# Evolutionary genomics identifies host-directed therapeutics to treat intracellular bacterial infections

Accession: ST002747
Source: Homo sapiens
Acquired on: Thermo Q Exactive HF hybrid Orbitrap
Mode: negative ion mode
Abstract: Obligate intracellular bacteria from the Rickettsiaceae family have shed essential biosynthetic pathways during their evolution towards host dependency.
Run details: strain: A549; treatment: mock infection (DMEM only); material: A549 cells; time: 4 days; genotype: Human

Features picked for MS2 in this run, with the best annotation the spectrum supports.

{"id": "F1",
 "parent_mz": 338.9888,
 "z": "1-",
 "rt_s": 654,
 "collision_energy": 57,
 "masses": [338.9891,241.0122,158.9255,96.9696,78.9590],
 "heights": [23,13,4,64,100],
 "assignment": ["C6H13O12P2- precursor","C6H10O8P- loss of H3PO4","","H2O4P-","O3P-"]}
-> Likely formula C6H14O12P2 ([M-H]-, ion C6H13O12P2-). Class: Organooxygen compounds.
Candidates for C6H14O12P2 [M-H]-, with the chance of each: Fosfructose, O=P(O)(O)OCC1OC(O)(COP(=O)(O)O)C(O)C1O (30%); 1,6-di-O-phosphono-fructose, O=C(COP(=O)(O)O)C(O)C(O)C(O)COP(=O)(O)O (14%); Fructose 2,6-bisphosphate, O=P(O)(O)OCC1OC(CO)(OP(=O)(O)O)C(O)C1O (13%); other (43%)

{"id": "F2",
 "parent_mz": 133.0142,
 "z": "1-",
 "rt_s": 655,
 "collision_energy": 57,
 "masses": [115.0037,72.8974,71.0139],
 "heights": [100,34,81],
 "assignment": ["C4H3O4- loss of H2O","","C3H3O2- loss of CH2O3"]}
-> Composition C4H5O5-; not identified further.

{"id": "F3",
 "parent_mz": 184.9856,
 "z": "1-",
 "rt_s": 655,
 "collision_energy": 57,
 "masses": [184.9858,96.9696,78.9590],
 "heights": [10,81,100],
 "assignment": ["C3H6O7P- precursor","H2O4P- loss of C3H4O3","O3P-"]}
-> Likely formula C3H7O7P ([M-H]-, ion C3H6O7P-).
Candidates for C3H7O7P [M-H]-, with the chance of each: 3-phosphoglyceric acid, O=C(O)C(O)COP(=O)(O)O (21%); 2-phosphoglyceric acid, O=C(O)C(CO)OP(=O)(O)O (12%); other (67%)

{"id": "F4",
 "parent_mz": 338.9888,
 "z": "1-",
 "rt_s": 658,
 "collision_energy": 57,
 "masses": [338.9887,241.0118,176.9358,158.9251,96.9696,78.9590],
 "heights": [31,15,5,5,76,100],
 "assignment": ["C6H13O12P2- precursor","C6H10O8P- loss of H3PO4","","","H2O4P-","O3P-"]}
-> Likely formula C6H14O12P2 ([M-H]-, ion C6H13O12P2-). Class: Organooxygen compounds.
Candidates for C6H14O12P2 [M-H]-, with the chance of each: Fosfructose, O=P(O)(O)OCC1OC(O)(COP(=O)(O)O)C(O)C1O (30%); 1,6-di-O-phosphono-fructose, O=C(COP(=O)(O)O)C(O)C(O)C(O)COP(=O)(O)O (14%); Fructose 2,6-bisphosphate, O=P(O)(O)OCC1OC(CO)(OP(=O)(O)O)C(O)C1O (13%); other (43%)

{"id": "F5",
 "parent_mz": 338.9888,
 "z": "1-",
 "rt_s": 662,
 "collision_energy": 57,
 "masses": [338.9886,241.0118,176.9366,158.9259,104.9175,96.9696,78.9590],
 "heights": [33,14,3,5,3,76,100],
 "assignment": ["C6H13O12P2- precursor","C6H10O8P- loss of H3PO4","","","","H2O4P-","O3P-"]}
-> Likely formula C6H14O12P2 ([M-H]-, ion C6H13O12P2-). Class: Organooxygen compounds.
Candidates for C6H14O12P2 [M-H]-, with the chance of each: Fosfructose, O=P(O)(O)OCC1OC(O)(COP(=O)(O)O)C(O)C1O (30%); 1,6-di-O-phosphono-fructose, O=C(COP(=O)(O)O)C(O)C(O)C(O)COP(=O)(O)O (14%); Fructose 2,6-bisphosphate, O=P(O)(O)OCC1OC(CO)(OP(=O)(O)O)C(O)C1O (13%); other (43%)

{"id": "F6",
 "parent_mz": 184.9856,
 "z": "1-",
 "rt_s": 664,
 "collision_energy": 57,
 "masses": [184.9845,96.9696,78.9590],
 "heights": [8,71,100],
 "assignment": ["C3H6O7P- precursor","H2O4P- loss of C3H4O3","O3P-"]}
-> Likely formula C3H7O7P ([M-H]-, ion C3H6O7P-).
Candidates for C3H7O7P [M-H]-, with the chance of each: 3-phosphoglyceric acid, O=C(O)C(O)COP(=O)(O)O (38%); 2-phosphoglyceric acid, O=C(O)C(CO)OP(=O)(O)O (22%); phosphono 2,3-dihydroxypropanoate, O=C(OP(=O)(O)O)C(O)CO (6%); other (34%)

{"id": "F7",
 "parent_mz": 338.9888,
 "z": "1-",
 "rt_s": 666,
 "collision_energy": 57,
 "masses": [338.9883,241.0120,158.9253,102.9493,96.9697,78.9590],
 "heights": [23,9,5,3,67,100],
 "assignment": ["C6H13O12P2- precursor","C6H10O8P- loss of H3PO4","","","H2O4P-","O3P-"]}
-> Likely formula C6H14O12P2 ([M-H]-, ion C6H13O12P2-). Class: Organooxygen compounds.
Candidates for C6H14O12P2 [M-H]-, with the chance of each: Fosfructose, O=P(O)(O)OCC1OC(O)(COP(=O)(O)O)C(O)C1O (30%); 1,6-di-O-phosphono-fructose, O=C(COP(=O)(O)O)C(O)C(O)C(O)COP(=O)(O)O (14%); Fructose 2,6-bisphosphate, O=P(O)(O)OCC1OC(CO)(OP(=O)(O)O)C(O)C1O (13%); other (43%)

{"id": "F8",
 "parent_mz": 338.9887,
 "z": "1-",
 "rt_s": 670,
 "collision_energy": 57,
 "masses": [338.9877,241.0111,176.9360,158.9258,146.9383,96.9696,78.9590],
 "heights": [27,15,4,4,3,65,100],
 "assignment": ["C6H13O12P2- precursor","C6H10O8P- loss of H3PO4","","","","H2O4P-","O3P-"]}
-> Likely formula C6H14O12P2 ([M-H]-, ion C6H13O12P2-). Class: Organooxygen compounds.
Candidates for C6H14O12P2 [M-H]-, with the chance of each: Fosfructose, O=P(O)(O)OCC1OC(O)(COP(=O)(O)O)C(O)C1O (30%); 1,6-di-O-phosphono-fructose, O=C(COP(=O)(O)O)C(O)C(O)C(O)COP(=O)(O)O (14%); Fructose 2,6-bisphosphate, O=P(O)(O)OCC1OC(CO)(OP(=O)(O)O)C(O)C1O (13%); other (43%)
